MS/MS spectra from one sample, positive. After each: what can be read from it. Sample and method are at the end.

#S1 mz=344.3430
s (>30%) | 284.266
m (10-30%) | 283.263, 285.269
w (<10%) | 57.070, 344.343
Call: No confident match or formula. Retention 422 s.

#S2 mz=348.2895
s (>30%) | 62.060 [C2H8NO+]
m (10-30%) | 79.054 [C6H7+], 81.070 [C6H9+], 93.070 [C7H9+], 105.070 [C8H9+], 121.101 [C9H13+], 123.080 [C8H11O+], 133.101 [C10H13+], 179.143 [C12H19O+], 293.211
Call: N-acylethanolamine; NAE 20:4; C22H37NO2; [M+H]+. Double-bond position and branching are not determined. Retention 422 s.

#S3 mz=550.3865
s (>30%) | 104.107 [C5H14NO+], 184.073 [C5H15NO4P+]
m (10-30%) | 86.097 [C5H12N+], 550.387 [C28H57NO7P+ precursor]
w (<10%) | 60.081 [C3H10N+], 125.000 [C2H6O4P+], 532.376 [C28H55NO6P+]
Call: Fragments are those of a lysophosphatidylcholine. Mass fits LPC 20:1, C28H56NO7P, as [M+H]+. Double-bond position and branching are not determined. Retention 423 s.

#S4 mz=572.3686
s (>30%) | 104.107 [C5H14NO+], 513.295 [C25H47NaO7P+]
m (10-30%) | 86.097 [C5H12N+], 146.982 [C2H5NaO4P+]
w (<10%) | 367.321 [C23H43O3+], 514.299, 572.370 [C28H56NNaO7P+ precursor]
Call: C28H56NNaO7P+; most likely C28H56NO7P as [M+Na]+. No structure assigned. Class: Glycerophospholipids. Retention 423 s.

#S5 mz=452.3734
s (>30%) | 85.029 [C4H5O2+], 452.373 [C27H50NO4+ precursor]
m (10-30%) | 60.081 [C3H10N+], 69.070 [C5H9+]
w (<10%) | 81.070 [C6H9+], 83.086 [C6H11+], 95.085 [C7H11+], 97.101 [C7H13+], 109.101 [C8H13+], 155.011
Call: Ion formula C27H50NO4+; adduct and structure open. Class: Fatty Acyls. Retention 423 s.

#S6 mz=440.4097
s (>30%) | 283.263 [C18H35O2+], 340.321 [C21H42NO2+], 440.410 [C27H54NO3+ precursor]
m (10-30%) | 62.060 [C2H8NO+], 102.091 [C5H12NO+], 300.289 [C18H38NO2+], 341.325
w (<10%) | 85.065 [C5H9O+], 123.117 [C9H15+], 284.266
Call: C27H54NO3+; most likely C27H53NO3 as [M+H]+. No structure assigned. Class: Fatty Acyls. Retention 425 s.
Possible structures for C27H53NO3 [M+H]+ (probability): CCCCCCCCCCCCCCCC(=O)OCCN1C(C)(C)CC(O)CC1(C)C (in silico): 20% | other: 80%

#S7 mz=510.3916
s (>30%) | 104.107 [C5H14NO+]
m (10-30%) | 86.097 [C5H12N+], 184.073 [C5H15NO4P+], 510.392 [C26H57NO6P+ precursor]
w (<10%) | 60.081 [C3H10N+], 125.000 [C2H6O4P+]
Call: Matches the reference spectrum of LPC O-18:0: C26H56NO6P, ion [M+H]+. The spectrum gives chain length, not branching or attachment site. Class: ether lysophosphatidylcholine. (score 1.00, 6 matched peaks). Retention 425 s.

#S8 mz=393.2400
s (>30%) | 155.010 [C3H8O5P+]
m (10-30%) | 57.070 [C4H9+], 71.086 [C5H11+], 81.070 [C6H9+], 83.086 [C6H11+], 85.101 [C6H13+], 95.086 [C7H11+], 98.984 [H4O4P+], 109.101 [C8H13+]
w (<10%) | 67.055 [C5H7+]
Call: Ion formula C19H38O6P+; adduct and structure open. Class: Glycerophospholipids. Retention 426 s.
Possible structures for C19H37O6P [M+H]+ (probability): CPA(16:0/0:0), CCCCCCCCCCCCCCCC(=O)OCC1COP(=O)(O)O1: 30% | other: 70%

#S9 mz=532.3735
s (>30%) | 104.107 [C5H14NO+], 473.300 [C23H47NaO6P+]
m (10-30%) | 86.096 [C5H12N+], 532.373 [C26H56NNaO6P+ precursor]
w (<10%) | 105.110, 146.982 [C2H5NaO4P+], 474.304
Call: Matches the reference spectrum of LPC O-18:0: C26H56NO6P, ion [M+Na]+. The spectrum gives chain length, not branching or attachment site. Belongs to ether lysophosphatidylcholine. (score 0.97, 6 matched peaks). Retention 426 s.

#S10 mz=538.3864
s (>30%) | 104.107 [C5H14NO+], 184.073 [C5H15NO4P+]
m (10-30%) | 86.097 [C5H12N+]
w (<10%) | 60.081, 125.000 [C2H6O4P+], 538.387 [C27H57NO7P+ precursor]
Call: Fragments are those of a lysophosphatidylcholine. Mass fits LPC 19:0, C27H56NO7P, as [M+H]+. Branching and the place of the chain on the backbone are not determined. Retention 427 s.

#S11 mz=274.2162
s (>30%) | 256.206 [C18H26N+]
m (10-30%) | 148.112 [C10H14N+], 212.143 [C15H18N+], 226.159 [C16H20N+], 254.190
w (<10%) | 104.049 [C7H6N+], 132.081 [C9H10N+], 213.150, 227.167, 257.210
Call: Tentative composition C18H28NO+. Retention 427 s.

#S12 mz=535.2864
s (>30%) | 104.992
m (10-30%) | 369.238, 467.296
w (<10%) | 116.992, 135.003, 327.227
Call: No annotation. Retention 428 s.
